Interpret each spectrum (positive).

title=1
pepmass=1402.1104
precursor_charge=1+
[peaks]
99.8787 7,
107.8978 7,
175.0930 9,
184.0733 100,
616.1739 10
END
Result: [2M+H]+ of SM 34:2;O2, C39H77N2O6P. This ion alone may not settle the call. Estimated probability 0.92. Eluted at 2.6 min. Energy setting: 30.

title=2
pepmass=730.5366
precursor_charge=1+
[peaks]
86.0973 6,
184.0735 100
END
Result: The ion is C40H77NO8P+. Likely class: Glycerophospholipids. Estimated probability 1.00. Eluted at 2.6 min. Energy setting: 30.
Assigned peaks: 86.0973: C5H12N+; 184.0735: C5H15NO4P+

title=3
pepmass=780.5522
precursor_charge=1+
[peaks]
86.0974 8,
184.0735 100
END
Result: phosphatidylcholine; PC 36:5; C44H78NO8P; [M+H]+. Eluted at 2.6 min. Energy setting: 30.
Assigned peaks: 86.0974: C5H12N+; 184.0735: C5H15NO4P+

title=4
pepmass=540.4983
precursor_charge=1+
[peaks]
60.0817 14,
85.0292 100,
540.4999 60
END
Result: The ion is C33H66NO4+. Estimated probability 1.00. Eluted at 2.6 min. Energy setting: 30.
Assigned peaks: 60.0817: C3H10N+; 85.0292: C4H5O2+; 540.4999: C33H66NO4+ (precursor)

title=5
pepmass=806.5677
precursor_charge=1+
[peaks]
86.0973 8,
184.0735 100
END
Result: Lipid: PC 38:6 (C46H80NO8P, [M+H]+). Eluted at 2.7 min. Energy setting: 30.
Assigned peaks: 86.0973: C5H12N+; 184.0735: C5H15NO4P+

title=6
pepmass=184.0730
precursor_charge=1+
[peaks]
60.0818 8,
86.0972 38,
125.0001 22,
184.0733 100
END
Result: The ion is C5H15NO4P+. May be an in-source fragment. Estimated probability 1.00. Eluted at 2.7 min. Energy setting: 30.
Assigned peaks: 60.0818: C3H10N+; 86.0972: C5H12N+; 125.0001: C2H6O4P+; 184.0733: C5H15NO4P+ (precursor)

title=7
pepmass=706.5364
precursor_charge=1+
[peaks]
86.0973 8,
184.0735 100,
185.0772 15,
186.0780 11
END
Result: Fragments are those of a phosphatidylcholine. Mass fits PC 30:0, C38H76NO8P, as [M+H]+. Eluted at 2.7 min. Energy setting: 30.
Assigned peaks: 86.0973: C5H12N+; 184.0735: C5H15NO4P+

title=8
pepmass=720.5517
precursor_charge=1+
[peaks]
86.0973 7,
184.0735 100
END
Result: phosphatidylcholine; PC 31:0; C39H78NO8P; [M+H]+. Eluted at 2.7 min. Energy setting: 30.
Assigned peaks: 86.0973: C5H12N+; 184.0735: C5H15NO4P+

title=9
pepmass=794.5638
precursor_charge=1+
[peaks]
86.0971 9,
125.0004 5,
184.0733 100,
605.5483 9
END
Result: C45H81NO8P+; most likely C45H80NO8P as [M+H]+. No structure assigned. Likely class: Glycerophospholipids. Estimated probability 0.97. Eluted at 2.7 min. Energy setting: 30.
Assigned peaks: 86.0971: C5H12N+; 125.0004: C2H6O4P+; 184.0733: C5H15NO4P+

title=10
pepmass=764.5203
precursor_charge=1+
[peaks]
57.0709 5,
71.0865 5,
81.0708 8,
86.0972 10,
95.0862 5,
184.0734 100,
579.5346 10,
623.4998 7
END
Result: The ion is C43H75NO8P+. Estimated probability 0.99. Eluted at 2.7 min. Energy setting: 30.
Assigned peaks: 57.0709: C4H9+; 71.0865: C5H11+; 81.0708: C6H9+; 86.0972: C5H12N+; 95.0862: C7H11+; 184.0734: C5H15NO4P+

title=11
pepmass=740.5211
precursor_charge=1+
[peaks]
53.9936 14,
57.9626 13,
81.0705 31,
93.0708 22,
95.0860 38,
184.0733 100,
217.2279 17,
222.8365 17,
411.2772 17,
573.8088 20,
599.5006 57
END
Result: The ion is C41H75NO8P+. Likely class: Glycerophospholipids. Estimated probability 0.99. Eluted at 2.8 min. Energy setting: 30.
Assigned peaks: 81.0705: C6H9+; 93.0708: C7H9+; 95.0860: C7H11+; 184.0733: C9H12O4+•

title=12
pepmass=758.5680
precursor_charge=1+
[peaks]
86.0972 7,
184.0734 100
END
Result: [M+H]+ of PC 34:2, C42H80NO8P. Estimated probability 0.98. Eluted at 2.8 min. Energy setting: 30.
Assigned peaks: 86.0972: C5H12N+; 184.0734: C5H15NO4P+

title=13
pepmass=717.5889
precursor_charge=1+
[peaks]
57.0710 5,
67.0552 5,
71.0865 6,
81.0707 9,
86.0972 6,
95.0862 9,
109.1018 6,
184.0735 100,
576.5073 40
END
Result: C40H82N2O6P+; most likely C40H81N2O6P as [M+H]+. No structure assigned. Estimated probability 0.95. Eluted at 2.8 min. Energy setting: 30.
Assigned peaks: 57.0710: C4H9+; 67.0552: C5H7+; 71.0865: C5H11+; 81.0707: C6H9+; 86.0972: C5H12N+; 95.0862: C7H11+; 109.1018: C8H13+; 184.0735: C5H15NO4P+

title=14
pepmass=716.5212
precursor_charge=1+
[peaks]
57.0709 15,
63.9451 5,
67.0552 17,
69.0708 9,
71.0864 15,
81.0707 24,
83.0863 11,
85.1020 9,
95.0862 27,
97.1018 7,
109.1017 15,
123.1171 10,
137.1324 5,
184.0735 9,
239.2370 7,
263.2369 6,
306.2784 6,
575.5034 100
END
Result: The ion is C37H76NNaO8P+. This ion alone may not settle the call. Estimated probability 0.96. Eluted at 2.8 min. Energy setting: 30.
Assigned peaks: 57.0709: C4H9+; 67.0552: C5H7+; 69.0708: C5H9+; 71.0864: C5H11+; 81.0707: C6H9+; 83.0863: C6H11+; 85.1020: C6H13+; 95.0862: C7H11+; 97.1018: C7H13+; 109.1017: C8H13+; 123.1171: C9H15+; 137.1324: C10H17+; 263.2369: C16H32NaO+; 306.2784: C18H37NNaO+; 575.5034: C35H68NaO4+

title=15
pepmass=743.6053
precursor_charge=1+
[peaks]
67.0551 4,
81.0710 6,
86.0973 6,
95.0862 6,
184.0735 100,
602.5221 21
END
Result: [M+H]+ of SM 37:2;O2, C42H83N2O6P (rule-based lipid annotation). Sum composition; the individual chains are not resolved. Eluted at 2.8 min. Energy setting: 30.
Assigned peaks: 67.0551: C5H7+; 81.0710: C6H9+; 86.0973: C5H12N+; 95.0862: C7H11+; 184.0735: C5H15NO4P+

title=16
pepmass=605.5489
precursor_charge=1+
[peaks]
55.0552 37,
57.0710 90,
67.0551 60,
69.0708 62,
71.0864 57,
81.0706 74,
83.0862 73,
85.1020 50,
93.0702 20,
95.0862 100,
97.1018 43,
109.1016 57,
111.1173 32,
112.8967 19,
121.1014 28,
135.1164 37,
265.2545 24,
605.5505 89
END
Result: C39H73O4+; most likely C39H74O5 as [M+H-H2O]+. No structure assigned. Estimated probability 0.93. Eluted at 2.8 min. Energy setting: 30.
Assigned peaks: 55.0552: C4H7+; 57.0710: C4H9+; 67.0551: C5H7+; 69.0708: C5H9+; 71.0864: C5H11+; 81.0706: C6H9+; 83.0862: C6H11+; 85.1020: C6H13+; 93.0702: C7H9+; 95.0862: C7H11+; 97.1018: C7H13+; 109.1016: C8H13+; 111.1173: C8H15+; 121.1014: C9H13+; 265.2545: C18H33O+; 605.5505: C39H73O4+ (precursor)

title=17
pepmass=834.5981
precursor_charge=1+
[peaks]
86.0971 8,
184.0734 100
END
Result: [M+H]+ of PC 40:6, C48H84NO8P (rule-based lipid annotation). Eluted at 2.8 min. Energy setting: 30.
Assigned peaks: 86.0971: C5H12N+; 184.0734: C5H15NO4P+

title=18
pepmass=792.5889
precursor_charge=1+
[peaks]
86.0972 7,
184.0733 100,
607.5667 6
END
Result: ether phosphatidylcholine; PC O-38:6; C46H82NO7P; [M+H]+. Eluted at 2.8 min. Energy setting: 30.
Assigned peaks: 86.0972: C5H12N+; 184.0733: C5H15NO4P+; 607.5667: C39H75O4+

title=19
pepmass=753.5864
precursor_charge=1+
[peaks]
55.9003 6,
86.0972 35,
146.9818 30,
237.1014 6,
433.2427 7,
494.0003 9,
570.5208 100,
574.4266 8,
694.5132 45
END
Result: [M+Na]+ of SM 36:1;O2, C41H83N2O6P. Estimated probability 0.97. Eluted at 2.8 min. Energy setting: 30.
Assigned peaks: 86.0972: C5H12N+

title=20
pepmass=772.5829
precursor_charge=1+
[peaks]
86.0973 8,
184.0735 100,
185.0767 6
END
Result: The ion is C43H83NO8P+. Estimated probability 1.00. Eluted at 2.9 min. Energy setting: 30.
Assigned peaks: 86.0973: C5H12N+; 184.0735: C5H15NO4P+

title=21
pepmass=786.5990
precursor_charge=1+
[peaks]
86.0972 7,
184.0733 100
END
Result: The ion is C44H85NO8P+. Estimated probability 1.00. Eluted at 2.9 min. Energy setting: 30.
Assigned peaks: 86.0972: C5H12N+; 184.0733: C9H12O4+•

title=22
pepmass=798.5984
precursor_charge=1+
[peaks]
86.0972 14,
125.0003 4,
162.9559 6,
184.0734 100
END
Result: The ion is C45H85NO8P+. Likely class: Glycerophospholipids. Estimated probability 1.00. Eluted at 2.9 min. Energy setting: 30.
Assigned peaks: 86.0972: C5H12N+; 125.0003: C2H6O4P+; 184.0734: C5H15NO4P+

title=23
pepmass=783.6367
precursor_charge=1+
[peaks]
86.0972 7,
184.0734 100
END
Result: Fragments are those of a sphingomyelin. Mass fits SM 40:3;O2, C45H87N2O6P, as [M+H]+. Eluted at 2.9 min. Energy setting: 30.
Assigned peaks: 86.0972: C5H12N+; 184.0734: C5H15NO4P+

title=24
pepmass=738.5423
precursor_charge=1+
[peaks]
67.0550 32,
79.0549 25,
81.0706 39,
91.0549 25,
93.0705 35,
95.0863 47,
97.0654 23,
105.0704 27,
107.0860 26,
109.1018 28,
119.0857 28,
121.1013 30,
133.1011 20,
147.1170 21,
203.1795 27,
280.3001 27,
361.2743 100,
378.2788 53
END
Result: The ion is C42H77NO7P+. Estimated probability 1.00. Eluted at 2.9 min. Energy setting: 30.
Assigned peaks: 67.0550: C5H7+; 79.0549: C6H7+; 81.0706: C6H9+; 91.0549: C7H7+; 93.0705: C7H9+; 95.0863: C7H11+; 97.0654: C6H9O+; 105.0704: C8H9+; 107.0860: C8H11+; 109.1018: C8H13+; 119.0857: C9H11+; 121.1013: C9H13+; 133.1011: C10H13+; 147.1170: C11H15+; 203.1795: C15H23+; 280.3001: C19H38N+; 361.2743: C23H37O3+; 378.2788: C19H41NO4P+

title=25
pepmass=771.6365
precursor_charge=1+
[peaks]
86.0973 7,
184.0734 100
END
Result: SM 39:2;O2, C44H87N2O6P, [M+H]+; sphingomyelin by its class-specific fragments. Eluted at 2.9 min. Energy setting: 30.
Assigned peaks: 86.0973: C5H12N+; 184.0734: C5H15NO4P+

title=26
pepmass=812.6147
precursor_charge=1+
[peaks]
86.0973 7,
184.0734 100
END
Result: [M+H]+ of PC 38:3, C46H86NO8P (rule-based lipid annotation). Eluted at 2.9 min. Energy setting: 30.
Assigned peaks: 86.0973: C5H12N+; 184.0734: C5H15NO4P+

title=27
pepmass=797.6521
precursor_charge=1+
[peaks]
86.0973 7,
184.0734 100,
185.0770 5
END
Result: The ion is C46H90N2O6P+. Likely class: Sphingolipids. Estimated probability 0.98. Eluted at 2.9 min. Energy setting: 30.
Assigned peaks: 86.0973: C5H12N+; 184.0734: C5H15NO4P+

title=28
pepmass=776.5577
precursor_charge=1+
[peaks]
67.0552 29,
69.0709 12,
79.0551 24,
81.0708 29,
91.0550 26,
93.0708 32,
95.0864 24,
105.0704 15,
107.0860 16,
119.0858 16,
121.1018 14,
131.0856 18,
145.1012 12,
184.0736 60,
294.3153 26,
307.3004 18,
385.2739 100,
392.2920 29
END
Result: The ion is C45H79NO7P+. Estimated probability 1.00. Eluted at 3.0 min. Energy setting: 30.
Assigned peaks: 67.0552: C5H7+; 69.0709: C5H9+; 79.0551: C6H7+; 81.0708: C6H9+; 91.0550: C7H7+; 93.0708: C7H9+; 95.0864: C7H11+; 105.0704: C8H9+; 107.0860: C8H11+; 119.0858: C9H11+; 121.1018: C9H13+; 131.0856: C10H11+; 145.1012: C11H13+; 184.0736: C5H15NO4P+; 307.3004: C21H39O+

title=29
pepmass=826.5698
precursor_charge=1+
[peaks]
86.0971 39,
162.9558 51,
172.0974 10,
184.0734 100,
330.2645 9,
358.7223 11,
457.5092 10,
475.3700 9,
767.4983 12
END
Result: The ion is C47H82NNaO7P+. This ion alone may not settle the call. Estimated probability 0.94. Eluted at 3.0 min. Energy setting: 30.
Assigned peaks: 86.0971: C5H12N+; 172.0974: C8H14NO3+; 330.2645: C18H36NO4+

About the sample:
Species: Homo sapiens
Mass spectrometer: Thermo Q Exactive Orbitrap
Material: whole blood
Clinical group: healthy control
Method: reversed-phase C18, positive mode
Extract: methanol
Sample: chromatography: Reversed phase; Phenomenex Kinetex C18 (30 x 2.1mm,1.7um); sample source: Whole blood
Project: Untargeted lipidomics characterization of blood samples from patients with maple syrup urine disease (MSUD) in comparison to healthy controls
